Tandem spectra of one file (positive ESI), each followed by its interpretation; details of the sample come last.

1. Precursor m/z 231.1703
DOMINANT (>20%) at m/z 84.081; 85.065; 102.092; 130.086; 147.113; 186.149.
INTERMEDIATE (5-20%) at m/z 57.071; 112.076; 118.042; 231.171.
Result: Likely formula C11H22N2O3 ([M+H]+, ion C11H23N2O3+). RT = 164 s.
Peaks:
  231.171 = C11H23N2O3+ precursor
  186.149 = C10H20NO2+ (loss of CH3NO)
  147.113 = C6H15N2O2+ (loss of C5H8O)
  130.086 = C6H12NO2+
  112.076 = C6H10NO+
  102.092 = C5H12NO+
  85.065 = C5H9O+
  84.081 = C5H10N+
  57.071 = C4H9+

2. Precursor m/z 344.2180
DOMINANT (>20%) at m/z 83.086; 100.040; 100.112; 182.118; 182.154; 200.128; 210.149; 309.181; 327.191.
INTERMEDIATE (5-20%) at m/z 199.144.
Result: Ion formula C16H30N3O5+; adduct and structure open. RT = 164 s.
Peaks:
  309.181 = C16H25N2O4+ (loss of H2O + NH3)
  210.149 = C12H20NO2+
  200.128 = C10H18NO3+
  199.144 = C10H19N2O2+
  182.154 = C11H20NO+
  182.118 = C10H16NO2+
  100.112 = C6H14N+
  100.040 = C4H6NO2+
  83.086 = C6H11+

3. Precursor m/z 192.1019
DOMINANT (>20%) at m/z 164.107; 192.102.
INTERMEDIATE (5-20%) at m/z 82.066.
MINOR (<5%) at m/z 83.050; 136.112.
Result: Ion formula C11H14NO2+; adduct and structure open. RT = 164 s.
Peaks:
  192.102 = C11H14NO2+ precursor
  164.107 = C10H14NO+ (loss of CO)
  83.050 = C5H7O+
  82.066 = C5H8N+

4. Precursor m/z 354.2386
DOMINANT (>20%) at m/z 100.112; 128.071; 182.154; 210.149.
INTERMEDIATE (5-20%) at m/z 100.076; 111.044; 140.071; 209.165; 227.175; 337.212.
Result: Ion formula C18H32N3O4+; adduct and structure open. RT = 165 s.
Peaks:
  337.212 = C18H29N2O4+ (loss of NH3)
  227.175 = C12H23N2O2+
  210.149 = C12H20NO2+
  209.165 = C12H21N2O+
  182.154 = C11H20NO+
  140.071 = C7H10NO2+
  128.071 = C6H10NO2+
  111.044 = C6H7O2+
  100.112 = C6H14N+
  100.076 = C5H10NO+

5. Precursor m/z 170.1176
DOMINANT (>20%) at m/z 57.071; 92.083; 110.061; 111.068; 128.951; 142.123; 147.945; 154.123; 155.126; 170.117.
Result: Ion formula C9H16NO2+; adduct and structure open. RT = 165 s.
Peaks:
  170.117 = C9H16NO2+ precursor
  142.123 = C8H16NO+ (loss of CO)
  110.061 = C6H8NO+ (loss of C3H8O)
  57.071 = C4H9+

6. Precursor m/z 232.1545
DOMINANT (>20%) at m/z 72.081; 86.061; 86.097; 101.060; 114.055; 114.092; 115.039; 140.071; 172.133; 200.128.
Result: Ion formula C11H22NO4+; adduct and structure open. RT = 169 s.
Peaks:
  200.128 = C10H18NO3+ (loss of CH4O)
  172.133 = C9H18NO2+ (loss of C2H4O2)
  115.039 = C5H7O3+
  114.092 = C6H12NO+
  114.055 = C5H8NO2+
  101.060 = C5H9O2+
  86.097 = C5H12N+
  86.061 = C4H8NO+
  72.081 = C4H10N+

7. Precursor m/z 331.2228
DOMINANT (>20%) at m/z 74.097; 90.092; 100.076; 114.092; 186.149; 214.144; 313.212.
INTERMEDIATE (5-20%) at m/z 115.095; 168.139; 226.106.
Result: Likely formula C16H30N2O5 ([M+H]+, ion C16H31N2O5+). RT = 170 s.
Peaks:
  313.212 = C16H29N2O4+ (loss of H2O)
  214.144 = C11H20NO3+
  186.149 = C10H20NO2+
  168.139 = C10H18NO+
  114.092 = C6H12NO+
  100.076 = C5H10NO+
  90.092 = C4H12NO+
  74.097 = C4H12N+

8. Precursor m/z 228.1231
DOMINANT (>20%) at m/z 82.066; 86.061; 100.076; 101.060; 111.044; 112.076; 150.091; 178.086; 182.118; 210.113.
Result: Ion formula C11H18NO4+; adduct and structure open. RT = 171 s.
Peaks:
  210.113 = C11H16NO3+ (loss of H2O)
  182.118 = C10H16NO2+ (loss of CH2O2)
  178.086 = C10H12NO2+ (loss of CH6O2)
  150.091 = C9H12NO+ (loss of C2H6O3)
  112.076 = C6H10NO+
  111.044 = C6H7O2+
  101.060 = C5H9O2+
  100.076 = C5H10NO+
  86.061 = C4H8NO+
  82.066 = C5H8N+

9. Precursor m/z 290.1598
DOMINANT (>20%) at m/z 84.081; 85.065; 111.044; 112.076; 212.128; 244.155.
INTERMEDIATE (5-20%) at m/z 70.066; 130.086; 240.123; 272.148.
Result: Likely formula C13H23NO6 ([M+H]+, ion C13H24NO6+). RT = 172 s.
Peaks:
  244.155 = C12H22NO4+ (loss of CH2O2)
  240.123 = C12H18NO4+ (loss of CH6O2)
  212.128 = C11H18NO3+ (loss of C2H6O3)
  130.086 = C6H12NO2+
  112.076 = C6H10NO+
  111.044 = C6H7O2+
  85.065 = C5H9O+
  84.081 = C5H10N+
  70.066 = C4H8N+

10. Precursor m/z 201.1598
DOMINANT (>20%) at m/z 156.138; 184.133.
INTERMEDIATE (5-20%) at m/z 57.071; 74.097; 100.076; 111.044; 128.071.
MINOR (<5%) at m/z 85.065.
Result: Ion formula C10H21N2O2+; adduct and structure open. Class: Fatty Acyls. RT = 173 s.
Peaks:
  184.133 = C10H18NO2+ (loss of NH3)
  156.138 = C9H18NO+ (loss of CH3NO)
  128.071 = C6H10NO2+ (loss of C4H11N)
  100.076 = C5H10NO+
  85.065 = C5H9O+
  74.097 = C4H12N+
  57.071 = C4H9+

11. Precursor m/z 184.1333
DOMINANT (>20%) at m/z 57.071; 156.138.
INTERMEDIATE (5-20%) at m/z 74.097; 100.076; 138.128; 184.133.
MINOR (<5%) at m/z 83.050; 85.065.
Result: Ion formula C10H18NO2+; adduct and structure open. RT = 173 s.
Peaks:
  184.133 = C10H18NO2+ precursor
  156.138 = C9H18NO+ (loss of CO)
  138.128 = C9H16N+ (loss of CH2O2)
  100.076 = C5H10NO+ (loss of C5H8O)
  85.065 = C5H9O+ (loss of C5H9NO)
  74.097 = C4H12N+
  57.071 = C4H9+

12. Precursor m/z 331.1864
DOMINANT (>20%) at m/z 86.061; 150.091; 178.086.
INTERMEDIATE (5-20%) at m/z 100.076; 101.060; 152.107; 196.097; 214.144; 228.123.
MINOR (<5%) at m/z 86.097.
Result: Likely formula C15H26N2O6 ([M+H]+, ion C15H27N2O6+). RT = 173 s.
Peaks:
  228.123 = C11H18NO4+
  214.144 = C11H20NO3+
  196.097 = C10H14NO3+
  178.086 = C10H12NO2+
  152.107 = C9H14NO+
  150.091 = C9H12NO+
  101.060 = C5H9O2+
  100.076 = C5H10NO+
  86.097 = C5H12N+
  86.061 = C4H8NO+
Ranked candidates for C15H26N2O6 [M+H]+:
  O=C(O)CCCNC(=O)CCCCCC(=O)NCCCC(=O)O: 10%
  something else: 90%

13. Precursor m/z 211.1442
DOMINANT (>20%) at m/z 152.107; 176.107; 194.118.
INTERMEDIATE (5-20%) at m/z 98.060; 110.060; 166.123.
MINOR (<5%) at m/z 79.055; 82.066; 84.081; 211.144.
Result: Ion formula C11H19N2O2+; adduct and structure open. RT = 176 s.
Peaks:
  211.144 = C11H19N2O2+ precursor
  194.118 = C11H16NO2+ (loss of NH3)
  176.107 = C11H14NO+ (loss of H2O + NH3)
  166.123 = C10H16NO+ (loss of CH3NO)
  152.107 = C9H14NO+ (loss of C2H5NO)
  110.060 = C6H8NO+
  98.060 = C5H8NO+

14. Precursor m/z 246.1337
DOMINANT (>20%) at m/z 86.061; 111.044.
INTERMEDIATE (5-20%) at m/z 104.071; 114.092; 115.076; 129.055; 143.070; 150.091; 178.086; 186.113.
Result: Likely formula C11H19NO5 ([M+H]+, ion C11H20NO5+). Class: Carboxylic acids and derivatives. RT = 176 s.
Peaks:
  186.113 = C9H16NO3+ (loss of C2H4O2)
  178.086 = C10H12NO2+ (loss of CH8O3)
  150.091 = C9H12NO+ (loss of C2H8O4)
  143.070 = C7H11O3+
  129.055 = C6H9O3+
  115.076 = C6H11O2+
  114.092 = C6H12NO+
  111.044 = C6H7O2+
  104.071 = C4H10NO2+
  86.061 = C4H8NO+
Ranked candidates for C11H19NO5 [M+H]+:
  O=C(O)CCCCCC(=O)NCCCC(=O)O (in silico): 20%
  something else: 80%

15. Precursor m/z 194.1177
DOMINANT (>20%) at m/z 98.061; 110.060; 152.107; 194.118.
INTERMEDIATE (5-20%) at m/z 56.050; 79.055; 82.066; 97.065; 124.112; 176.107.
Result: Ion formula C11H16NO2+; adduct and structure open. RT = 177 s.
Peaks:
  194.118 = C11H16NO2+ precursor
  176.107 = C11H14NO+ (loss of H2O)
  152.107 = C9H14NO+ (loss of C2H2O)
  124.112 = C8H14N+ (loss of C3H2O2)
  110.060 = C6H8NO+ (loss of C5H8O)
  98.061 = C5H8NO+ (loss of C6H8O)
  97.065 = C6H9O+ (loss of C5H7NO)
  82.066 = C5H8N+
  79.055 = C6H7+
  56.050 = C3H6N+

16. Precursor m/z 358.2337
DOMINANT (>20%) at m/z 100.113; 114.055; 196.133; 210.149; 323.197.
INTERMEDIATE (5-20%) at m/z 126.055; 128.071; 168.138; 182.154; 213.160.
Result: Ion formula C17H32N3O5+; adduct and structure open. RT = 178 s.
Peaks:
  323.197 = C17H27N2O4+ (loss of H2O + NH3)
  213.160 = C11H21N2O2+
  210.149 = C12H20NO2+
  196.133 = C11H18NO2+
  182.154 = C11H20NO+
  168.138 = C10H18NO+
  128.071 = C6H10NO2+
  126.055 = C6H8NO2+
  114.055 = C5H8NO2+
  100.113 = C6H14N+

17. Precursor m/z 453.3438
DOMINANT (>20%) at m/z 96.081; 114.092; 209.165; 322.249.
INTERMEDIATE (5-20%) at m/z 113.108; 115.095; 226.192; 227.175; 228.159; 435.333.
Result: Ion formula C24H45N4O4+; adduct and structure open. RT = 178 s.
Peaks:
  435.333 = C24H43N4O3+ (loss of H2O)
  322.249 = C18H32N3O2+
  228.159 = C12H22NO3+
  227.175 = C12H23N2O2+
  226.192 = C12H24N3O+
  209.165 = C12H21N2O+
  114.092 = C6H12NO+
  113.108 = C6H13N2+
  96.081 = C6H10N+

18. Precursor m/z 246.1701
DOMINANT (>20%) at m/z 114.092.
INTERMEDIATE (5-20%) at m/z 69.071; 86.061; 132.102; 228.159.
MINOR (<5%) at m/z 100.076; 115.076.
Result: Ion formula C12H24NO4+; adduct and structure open. RT = 179 s.
Peaks:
  228.159 = C12H22NO3+ (loss of H2O)
  132.102 = C6H14NO2+
  114.092 = C6H12NO+
  86.061 = C4H8NO+
  69.071 = C5H9+

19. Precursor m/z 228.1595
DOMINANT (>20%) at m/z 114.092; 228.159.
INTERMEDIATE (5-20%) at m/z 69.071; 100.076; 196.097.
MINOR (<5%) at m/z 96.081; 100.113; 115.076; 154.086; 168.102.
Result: Ion formula C12H22NO3+; adduct and structure open. RT = 179 s.
Peaks:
  228.159 = C12H22NO3+ precursor
  168.102 = C9H14NO2+ (loss of C3H8O)
  114.092 = C6H12NO+
  100.076 = C5H10NO+
  69.071 = C5H9+

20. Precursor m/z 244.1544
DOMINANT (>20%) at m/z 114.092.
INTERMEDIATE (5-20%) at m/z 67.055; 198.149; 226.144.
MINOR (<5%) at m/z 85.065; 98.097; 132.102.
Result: Ion formula C12H22NO4+; adduct and structure open. RT = 180 s.
Peaks:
  226.144 = C12H20NO3+ (loss of H2O)
  198.149 = C11H20NO2+ (loss of CH2O2)
  132.102 = C6H14NO2+
  114.092 = C6H12NO+
  85.065 = C5H9O+
  67.055 = C5H7+

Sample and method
Source given for the study: environmental samples
MS platform: Q Exactive
Study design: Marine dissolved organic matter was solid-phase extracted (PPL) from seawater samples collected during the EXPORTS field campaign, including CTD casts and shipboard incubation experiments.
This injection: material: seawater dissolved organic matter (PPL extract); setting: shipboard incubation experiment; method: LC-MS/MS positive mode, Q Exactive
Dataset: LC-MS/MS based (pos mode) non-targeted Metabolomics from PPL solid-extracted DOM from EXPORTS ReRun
